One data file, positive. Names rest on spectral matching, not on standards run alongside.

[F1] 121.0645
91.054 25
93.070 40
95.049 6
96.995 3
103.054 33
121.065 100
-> Ion formula C8H9O+; adduct and structure open. Confidence 1.00. Retention time: 0.4 min.
Fragment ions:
- m/z 121.065 C8H9O+ (precursor)
- m/z 103.054 C8H7+ (loss of H2O)
- m/z 95.049 C6H7O+ (loss of C2H2)
- m/z 93.070 C7H9+ (loss of CO)
- m/z 91.054 C7H7+ (loss of CH2O)

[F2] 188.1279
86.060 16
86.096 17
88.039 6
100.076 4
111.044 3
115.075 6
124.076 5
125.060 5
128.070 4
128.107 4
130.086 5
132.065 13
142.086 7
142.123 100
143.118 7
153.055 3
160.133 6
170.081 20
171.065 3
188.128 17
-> Ion formula C9H18NO3+; adduct and structure open. Likely class: Carboxylic acids and derivatives. Confidence 0.99. Retention time: 0.5 min.
Structure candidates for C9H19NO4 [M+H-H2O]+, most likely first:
- CC(C)CC(NC(C)C(O)O)C(=O)O (0.15)
- CCC(C)C(NC(C)C(O)O)C(=O)O (0.03)
- not listed (0.82)
Fragment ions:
- m/z 188.128 C9H18NO3+ (precursor)
- m/z 160.133 C8H18NO2+ (loss of CO)
- m/z 142.123 C8H16NO+ (loss of CH2O2)
- m/z 142.086 C7H12NO2+ (loss of C2H6O)
- m/z 132.065 C5H10NO3+ (loss of C4H8)
- m/z 130.086 C6H12NO2+ (loss of C3H6O)
- m/z 128.070 C6H10NO2+ (loss of C3H8O)
- m/z 125.060 C7H9O2+ (loss of C2H9NO)
- m/z 124.076 C7H10NO+ (loss of C2H8O2)
- m/z 115.075 C6H11O2+ (loss of C3H7NO)
- m/z 88.039 C3H6NO2+
- m/z 86.096 C5H12N+
- m/z 86.060 C4H8NO+

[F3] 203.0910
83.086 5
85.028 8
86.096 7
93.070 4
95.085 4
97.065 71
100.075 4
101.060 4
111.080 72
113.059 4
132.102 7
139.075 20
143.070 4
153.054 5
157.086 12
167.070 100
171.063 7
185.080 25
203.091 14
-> C9H15O5+; most likely C9H14O5 as [M+H]+. No structure assigned. Confidence 0.73. Retention time: 0.6 min.
Fragment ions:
- m/z 203.091 C9H15O5+ (precursor)
- m/z 185.080 C9H13O4+ (loss of H2O)
- m/z 167.070 C9H11O3+ (loss of 2 H2O)
- m/z 157.086 C8H13O3+ (loss of CH2O2)
- m/z 153.054 C8H9O3+ (loss of CH6O2)
- m/z 139.075 C8H11O2+ (loss of CH2O2 + H2O)
- m/z 111.080 C7H11O+ (loss of C2H4O4)
- m/z 97.065 C6H9O+
- m/z 85.028 C4H5O2+
- m/z 83.086 C6H11+

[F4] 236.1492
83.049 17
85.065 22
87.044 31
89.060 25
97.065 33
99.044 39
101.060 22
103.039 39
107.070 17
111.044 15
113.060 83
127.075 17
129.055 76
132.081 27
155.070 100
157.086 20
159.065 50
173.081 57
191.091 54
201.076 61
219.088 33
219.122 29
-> Best ion formula, uncertain: C10H22NO5+. Confidence 0.84. Retention time: 1.0 min.
Fragment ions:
- m/z 219.122 C10H19O5+ (loss of NH3)
- m/z 191.091 C8H15O5+ (loss of C2H7N)
- m/z 173.081 C8H13O4+ (loss of C2H9NO)
- m/z 159.065 C7H11O4+ (loss of C3H11NO)
- m/z 157.086 C8H13O3+ (loss of C2H9NO2)
- m/z 155.070 C8H11O3+ (loss of C2H11NO2)
- m/z 132.081 C9H10N+
- m/z 129.055 C6H9O3+
- m/z 127.075 C7H11O2+
- m/z 113.060 C6H9O2+
- m/z 111.044 C6H7O2+
- m/z 107.070 C4H11O3+
- m/z 103.039 C4H7O3+
- m/z 101.060 C5H9O2+
- m/z 99.044 C5H7O2+
- m/z 97.065 C6H9O+
- m/z 89.060 C4H9O2+
- m/z 87.044 C4H7O2+
- m/z 85.065 C5H9O+
- m/z 83.049 C5H7O+

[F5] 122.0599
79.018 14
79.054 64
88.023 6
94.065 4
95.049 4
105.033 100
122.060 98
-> Ion formula C7H8NO+; adduct and structure open. Likely class: Benzene and substituted derivatives. Confidence 1.00. Retention time: 1.1 min.
Fragment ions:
- m/z 122.060 C7H8NO+ (precursor)
- m/z 105.033 C7H5O+ (loss of NH3)
- m/z 79.054 C6H7+ (loss of HNCO)
- m/z 79.018 C5H3O+ (loss of C2H5N)

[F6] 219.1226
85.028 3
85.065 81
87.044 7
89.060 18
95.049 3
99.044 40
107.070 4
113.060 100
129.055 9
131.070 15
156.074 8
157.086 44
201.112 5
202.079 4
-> Ion formula C10H19O5+; adduct and structure open. Confidence 1.00. Possibly an in-source product of F4. Retention time: 1.0 min.
Fragment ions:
- m/z 201.112 C10H17O4+ (loss of H2O)
- m/z 157.086 C8H13O3+ (loss of C2H6O2)
- m/z 131.070 C6H11O3+ (loss of C4H8O2)
- m/z 129.055 C6H9O3+ (loss of C4H10O2)
- m/z 113.060 C6H9O2+
- m/z 107.070 C4H11O3+
- m/z 99.044 C5H7O2+
- m/z 89.060 C4H9O2+
- m/z 87.044 C4H7O2+
- m/z 85.065 C5H9O+

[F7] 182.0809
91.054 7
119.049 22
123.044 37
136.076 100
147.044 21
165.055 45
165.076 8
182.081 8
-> Putatively Tyrosine (C9H11NO3, [M+H]+): NC(Cc1ccc(O)cc1)C(=O)O. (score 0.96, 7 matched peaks). Retention time: 0.4 min.
Fragment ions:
- m/z 182.081 C9H12NO3+ (precursor)
- m/z 165.055 C9H9O3+ (loss of NH3)
- m/z 147.044 C9H7O2+ (loss of H2O + NH3)
- m/z 136.076 C8H10NO+ (loss of CH2O2)
- m/z 123.044 C7H7O2+ (loss of C2H5NO)
- m/z 119.049 C8H7O+ (loss of CH5NO2)
- m/z 91.054 C7H7+ (loss of C2H5NO3)

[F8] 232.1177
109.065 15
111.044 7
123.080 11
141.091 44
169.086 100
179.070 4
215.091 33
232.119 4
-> Ion formula C10H18NO5+; adduct and structure open. Confidence 1.00. Retention time: 1.0 min.
Fragment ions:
- m/z 232.119 C10H18NO5+ (precursor)
- m/z 215.091 C10H15O5+ (loss of NH3)
- m/z 179.070 C10H11O3+ (loss of 2 H2O + NH3)
- m/z 169.086 C9H13O3+ (loss of CH5NO2)
- m/z 141.091 C8H13O2+ (loss of C2H5NO3)
- m/z 123.080 C8H11O+
- m/z 111.044 C6H7O2+
- m/z 109.065 C7H9O+

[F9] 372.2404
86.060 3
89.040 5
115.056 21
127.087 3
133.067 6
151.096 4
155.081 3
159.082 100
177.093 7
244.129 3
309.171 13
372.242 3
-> Unknown. Retention time: 0.4 min.

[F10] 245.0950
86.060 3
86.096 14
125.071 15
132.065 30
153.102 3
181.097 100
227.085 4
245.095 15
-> C10H17N2O3S+; most likely C10H16N2O3S as [M+H]+. No structure assigned. Likely class: Carboxylic acids and derivatives. Confidence 0.99. Retention time: 0.5 min.
Structure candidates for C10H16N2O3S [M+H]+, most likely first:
- Cyclo(L-Pro-OMet), C[S+]([O-])CCC1NC(=O)C2CCCN2C1=O (0.50)
- not listed (0.50)
Fragment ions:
- m/z 245.095 C10H17N2O3S+ (precursor)
- m/z 181.097 C9H13N2O2+ (loss of CH4OS)
- m/z 132.065 C5H10NO3+
- m/z 125.071 C6H9N2O+
- m/z 86.096 C5H12N+

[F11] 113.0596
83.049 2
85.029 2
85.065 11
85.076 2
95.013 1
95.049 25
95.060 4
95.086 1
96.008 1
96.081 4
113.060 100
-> C6H9O2+; most likely C6H8O2 as [M+H]+. No structure assigned. Confidence 0.91. Retention time: 1.1 min.
Structure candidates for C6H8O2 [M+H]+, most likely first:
- 3-Methyl-1,2-cyclopentanedione, CC1CCC(=O)C1=O (0.05)
- 4-methyl-2-oxopent-3-enal, CC(C)=CC(=O)C=O (0.05)
- 2-methylpent-2-enedial, CC(C=O)=CCC=O (0.03)
- not listed (0.87)
Fragment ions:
- m/z 113.060 C6H9O2+ (precursor)
- m/z 95.049 C6H7O+ (loss of H2O)
- m/z 85.065 C5H9O+ (loss of CO)
- m/z 85.029 C4H5O2+ (loss of C2H4)
- m/z 83.049 C5H7O+ (loss of CH2O)

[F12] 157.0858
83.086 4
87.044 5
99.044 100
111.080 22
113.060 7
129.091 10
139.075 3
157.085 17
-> Ion formula C8H13O3+; adduct and structure open. Confidence 1.00. Retention time: 0.9 min.
Fragment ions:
- m/z 157.085 C8H13O3+ (precursor)
- m/z 129.091 C7H13O2+ (loss of CO)
- m/z 113.060 C6H9O2+ (loss of C2H4O)
- m/z 111.080 C7H11O+ (loss of CH2O2)
- m/z 99.044 C5H7O2+ (loss of C3H6O)
- m/z 87.044 C4H7O2+ (loss of C4H6O)
- m/z 83.086 C6H11+ (loss of C2H2O3)

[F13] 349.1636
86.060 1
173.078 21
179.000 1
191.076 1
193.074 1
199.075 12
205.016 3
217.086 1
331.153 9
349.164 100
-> No confident match or formula. Retention time: 0.4 min.

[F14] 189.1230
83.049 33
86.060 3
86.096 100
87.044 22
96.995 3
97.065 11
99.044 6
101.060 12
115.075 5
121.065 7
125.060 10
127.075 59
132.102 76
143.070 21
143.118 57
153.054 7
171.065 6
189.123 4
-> C8H17N2O3+; most likely C8H16N2O3 as [M+H]+. No structure assigned. Likely class: Carboxylic acids and derivatives. Confidence 1.00. Retention time: 0.6 min.
Structure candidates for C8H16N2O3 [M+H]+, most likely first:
- Gly-Leu, CC(C)CC(NC(=O)CN)C(=O)O (0.30)
- Gly-Ile, CCC(C)C(NC(=O)CN)C(=O)O (0.09)
- not listed (0.61)
Fragment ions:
- m/z 189.123 C8H17N2O3+ (precursor)
- m/z 143.118 C7H15N2O+ (loss of CH2O2)
- m/z 143.070 C7H11O3+ (loss of CH6N2)
- m/z 132.102 C6H14NO2+ (loss of C2H3NO)
- m/z 127.075 C7H11O2+ (loss of CH6N2O)
- m/z 125.060 C7H9O2+ (loss of CH8N2O)
- m/z 115.075 C6H11O2+ (loss of C2H6N2O)
- m/z 101.060 C5H9O2+ (loss of C3H8N2O)
- m/z 99.044 C5H7O2+ (loss of C3H10N2O)
- m/z 97.065 C6H9O+ (loss of C2H8N2O2)
- m/z 87.044 C4H7O2+
- m/z 86.096 C5H12N+
- m/z 83.049 C5H7O+

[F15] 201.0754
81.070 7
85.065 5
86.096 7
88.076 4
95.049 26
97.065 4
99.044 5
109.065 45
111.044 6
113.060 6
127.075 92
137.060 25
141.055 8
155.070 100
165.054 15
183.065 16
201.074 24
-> Ion formula C9H13O5+; adduct and structure open. Confidence 0.98. Retention time: 0.7 min.
Fragment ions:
- m/z 201.074 C9H13O5+ (precursor)
- m/z 183.065 C9H11O4+ (loss of H2O)
- m/z 165.054 C9H9O3+ (loss of 2 H2O)
- m/z 155.070 C8H11O3+ (loss of CH2O2)
- m/z 141.055 C7H9O3+ (loss of C2H4O2)
- m/z 137.060 C8H9O2+ (loss of CH2O2 + H2O)
- m/z 127.075 C7H11O2+ (loss of C2H2O3)
- m/z 113.060 C6H9O2+ (loss of C3H4O3)
- m/z 111.044 C6H7O2+ (loss of C3H6O3)
- m/z 109.065 C7H9O+ (loss of C2H4O4)
- m/z 99.044 C5H7O2+
- m/z 97.065 C6H9O+
- m/z 95.049 C6H7O+
- m/z 85.065 C5H9O+
- m/z 81.070 C6H9+

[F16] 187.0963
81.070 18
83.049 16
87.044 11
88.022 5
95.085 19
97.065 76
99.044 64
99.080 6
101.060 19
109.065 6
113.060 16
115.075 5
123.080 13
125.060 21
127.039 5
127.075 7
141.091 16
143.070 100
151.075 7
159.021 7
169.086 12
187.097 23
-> Ion formula C9H15O4+; adduct and structure open. Confidence 1.00. Retention time: 1.1 min.
Fragment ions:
- m/z 187.097 C9H15O4+ (precursor)
- m/z 169.086 C9H13O3+ (loss of H2O)
- m/z 151.075 C9H11O2+ (loss of 2 H2O)
- m/z 143.070 C7H11O3+ (loss of C2H4O)
- m/z 141.091 C8H13O2+ (loss of CH2O2)
- m/z 127.075 C7H11O2+ (loss of C2H4O2)
- m/z 127.039 C6H7O3+ (loss of C3H8O)
- m/z 125.060 C7H9O2+ (loss of C2H6O2)
- m/z 123.080 C8H11O+ (loss of CH2O2 + H2O)
- m/z 115.075 C6H11O2+ (loss of C3H4O2)
- m/z 113.060 C6H9O2+ (loss of C3H6O2)
- m/z 109.065 C7H9O+ (loss of C2H6O3)
- m/z 101.060 C5H9O2+ (loss of C4H6O2)
- m/z 99.080 C6H11O+ (loss of C3H4O3)
- m/z 99.044 C5H7O2+ (loss of C4H8O2)
- m/z 97.065 C6H9O+ (loss of C3H6O3)
- m/z 95.085 C7H11+ (loss of C2H4O4)
- m/z 87.044 C4H7O2+
- m/z 83.049 C5H7O+
- m/z 81.070 C6H9+

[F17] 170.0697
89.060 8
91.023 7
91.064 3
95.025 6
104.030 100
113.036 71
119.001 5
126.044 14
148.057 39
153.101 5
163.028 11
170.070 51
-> Unassigned. Retention time: 0.4 min.

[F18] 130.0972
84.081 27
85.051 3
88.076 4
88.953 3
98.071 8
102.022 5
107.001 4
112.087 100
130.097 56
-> Ion formula C5H12N3O+; adduct and structure open. Confidence 1.00. Retention time: 0.3 min.
Structure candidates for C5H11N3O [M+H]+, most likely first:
- 4-guanidinobutanal, N=C(N)NCCCC=O (0.25)
- 2-hydroxypyrrolidine-1-carboximidamide, N=C(N)N1CCCC1O (0.09)
- CN1C(N)=NCCC1O (in silico) (0.04)
- 2-(4,5-dihydro-1H-imidazol-2-ylamino)ethanol, OCCNC1=NCCN1 (0.04)
- 2-(2-amino-4,5-dihydroimidazol-1-yl)ethanol, NC1=NCCN1CCO (0.04)
- not listed (0.54)
Fragment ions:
- m/z 130.097 C5H12N3O+ (precursor)
- m/z 112.087 C5H10N3+ (loss of H2O)
- m/z 98.071 C4H8N3+ (loss of CH4O)

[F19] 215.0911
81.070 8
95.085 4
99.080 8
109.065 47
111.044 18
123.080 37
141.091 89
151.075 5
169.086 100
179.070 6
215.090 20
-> Ion formula C10H15O5+; adduct and structure open. Confidence 0.99. Retention time: 0.7 min.
Fragment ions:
- m/z 215.090 C10H15O5+ (precursor)
- m/z 179.070 C10H11O3+ (loss of 2 H2O)
- m/z 169.086 C9H13O3+ (loss of CH2O2)
- m/z 151.075 C9H11O2+ (loss of CH2O2 + H2O)
- m/z 141.091 C8H13O2+ (loss of C2H2O3)
- m/z 123.080 C8H11O+ (loss of C2H4O4)
- m/z 111.044 C6H7O2+
- m/z 109.065 C7H9O+
- m/z 99.080 C6H11O+
- m/z 95.085 C7H11+
- m/z 81.070 C6H9+

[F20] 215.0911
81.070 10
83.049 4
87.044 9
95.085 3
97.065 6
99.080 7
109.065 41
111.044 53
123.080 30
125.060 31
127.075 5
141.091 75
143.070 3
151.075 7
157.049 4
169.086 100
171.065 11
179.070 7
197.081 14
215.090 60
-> Unassigned. Retention time: 1.1 min.

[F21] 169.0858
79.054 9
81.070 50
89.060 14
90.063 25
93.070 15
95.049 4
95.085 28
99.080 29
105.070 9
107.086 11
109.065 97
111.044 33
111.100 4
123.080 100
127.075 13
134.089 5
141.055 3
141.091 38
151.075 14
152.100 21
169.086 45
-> Ion formula C9H13O3+; adduct and structure open. Confidence 1.00. Retention time: 1.0 min.
Fragment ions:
- m/z 169.086 C9H13O3+ (precursor)
- m/z 151.075 C9H11O2+ (loss of H2O)
- m/z 141.091 C8H13O2+ (loss of CO)
- m/z 127.075 C7H11O2+ (loss of C2H2O)
- m/z 123.080 C8H11O+ (loss of CH2O2)
- m/z 111.044 C6H7O2+ (loss of C3H6O)
- m/z 109.065 C7H9O+ (loss of C2H4O2)
- m/z 107.086 C8H11+ (loss of CH2O3)
- m/z 105.070 C8H9+ (loss of CH2O2 + H2O)
- m/z 99.080 C6H11O+ (loss of C3H2O2)
- m/z 95.085 C7H11+ (loss of C2H2O3)
- m/z 93.070 C7H9+ (loss of C2H4O3)
- m/z 89.060 C4H9O2+ (loss of C5H4O)
- m/z 81.070 C6H9+ (loss of C3H4O3)
- m/z 79.054 C6H7+ (loss of C3H6O3)

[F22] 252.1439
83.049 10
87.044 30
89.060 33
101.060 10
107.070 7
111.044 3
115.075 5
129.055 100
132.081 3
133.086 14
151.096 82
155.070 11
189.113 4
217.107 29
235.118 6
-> C10H22NO6+; most likely C10H18O6 as [M+NH4]+. No structure assigned. Confidence 1.00. Retention time: 1.1 min.
Structure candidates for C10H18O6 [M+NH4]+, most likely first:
- 2-[2-(2-hydroxyethoxy)ethoxy]ethyl 3-oxobutanoate, CC(=O)CC(=O)OCCOCCOCCO (0.11)
- CC(=COCCOCCOCCO)C(=O)O (0.06)
- not listed (0.83)
Fragment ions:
- m/z 235.118 C10H19O6+ (loss of NH3)
- m/z 217.107 C10H17O5+ (loss of H2O + NH3)
- m/z 155.070 C8H11O3+ (loss of C2H11NO3)
- m/z 151.096 C6H15O4+
- m/z 133.086 C6H13O3+
- m/z 129.055 C6H9O3+
- m/z 115.075 C6H11O2+
- m/z 107.070 C4H11O3+
- m/z 101.060 C5H9O2+
- m/z 89.060 C4H9O2+
- m/z 87.044 C4H7O2+
- m/z 83.049 C5H7O+

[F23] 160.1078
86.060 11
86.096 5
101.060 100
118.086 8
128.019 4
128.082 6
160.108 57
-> C6H14N3O2+; most likely C6H13N3O2 as [M+H]+. No structure assigned. Likely class: Carboxylic acids and derivatives. Confidence 0.98. Retention time: 0.3 min.
Structure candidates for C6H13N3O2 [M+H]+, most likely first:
- Guanidinobutyric acid methyl ester, COC(=O)CCCNC(=N)N (0.37)
- delta-guanidinovaleric acid, N=C(N)NCCCCC(=O)O (0.07)
- not listed (0.56)
Fragment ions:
- m/z 160.108 C6H14N3O2+ (precursor)
- m/z 128.082 C5H10N3O+ (loss of CH4O)
- m/z 118.086 C5H12NO2+ (loss of CH2N2)
- m/z 101.060 C5H9O2+ (loss of CH5N3)
- m/z 86.096 C5H12N+ (loss of CH2N2O2)
- m/z 86.060 C4H8NO+ (loss of C2H6N2O)

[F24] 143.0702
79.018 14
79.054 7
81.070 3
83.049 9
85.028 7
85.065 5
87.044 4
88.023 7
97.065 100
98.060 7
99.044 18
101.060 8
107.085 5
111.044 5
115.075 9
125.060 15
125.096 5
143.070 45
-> Ion formula C7H11O3+; adduct and structure open. Confidence 0.99. Retention time: 0.9 min.
Fragment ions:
- m/z 143.070 C7H11O3+ (precursor)
- m/z 125.060 C7H9O2+ (loss of H2O)
- m/z 115.075 C6H11O2+ (loss of CO)
- m/z 111.044 C6H7O2+ (loss of CH4O)
- m/z 101.060 C5H9O2+ (loss of C2H2O)
- m/z 99.044 C5H7O2+ (loss of C2H4O)
- m/z 97.065 C6H9O+ (loss of CH2O2)
- m/z 87.044 C4H7O2+ (loss of C3H4O)
- m/z 85.065 C5H9O+ (loss of C2H2O2)
- m/z 85.028 C4H5O2+ (loss of C3H6O)
- m/z 83.049 C5H7O+ (loss of C2H4O2)
- m/z 79.054 C6H7+ (loss of CH2O2 + H2O)
- m/z 79.018 C5H3O+ (loss of C2H8O2)

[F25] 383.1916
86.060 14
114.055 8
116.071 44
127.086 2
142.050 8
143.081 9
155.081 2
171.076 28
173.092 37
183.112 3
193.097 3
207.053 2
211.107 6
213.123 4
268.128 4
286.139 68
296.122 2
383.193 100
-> C17H27N4O6+; most likely C17H26N4O6 as [M+H]+. No structure assigned. Likely class: Carboxylic acids and derivatives. Confidence 1.00. Retention time: 0.5 min.
Structure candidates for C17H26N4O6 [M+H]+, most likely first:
- O=C(O)C1CCCN1C(=O)CNC(=O)C1CC(O)CN1C(=O)C1CCCN1 (in silico) (0.22)
- not listed (0.78)
Fragment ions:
- m/z 383.193 C17H27N4O6+ (precursor)
- m/z 286.139 C12H20N3O5+ (loss of C5H7NO)
- m/z 268.128 C12H18N3O4+
- m/z 213.123 C10H17N2O3+
- m/z 211.107 C10H15N2O3+
- m/z 173.092 C7H13N2O3+
- m/z 171.076 C7H11N2O3+
- m/z 143.081 C6H11N2O2+
- m/z 142.050 C6H8NO3+
- m/z 116.071 C5H10NO2+
- m/z 114.055 C5H8NO2+
- m/z 86.060 C4H8NO+

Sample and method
Sample origin: Homo sapiens
Acquired on: Q Exactive
Preparation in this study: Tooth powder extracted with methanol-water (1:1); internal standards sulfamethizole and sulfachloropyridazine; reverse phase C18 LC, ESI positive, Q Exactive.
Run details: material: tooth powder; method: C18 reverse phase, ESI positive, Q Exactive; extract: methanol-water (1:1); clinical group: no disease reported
Title: phase2 1000 teeth
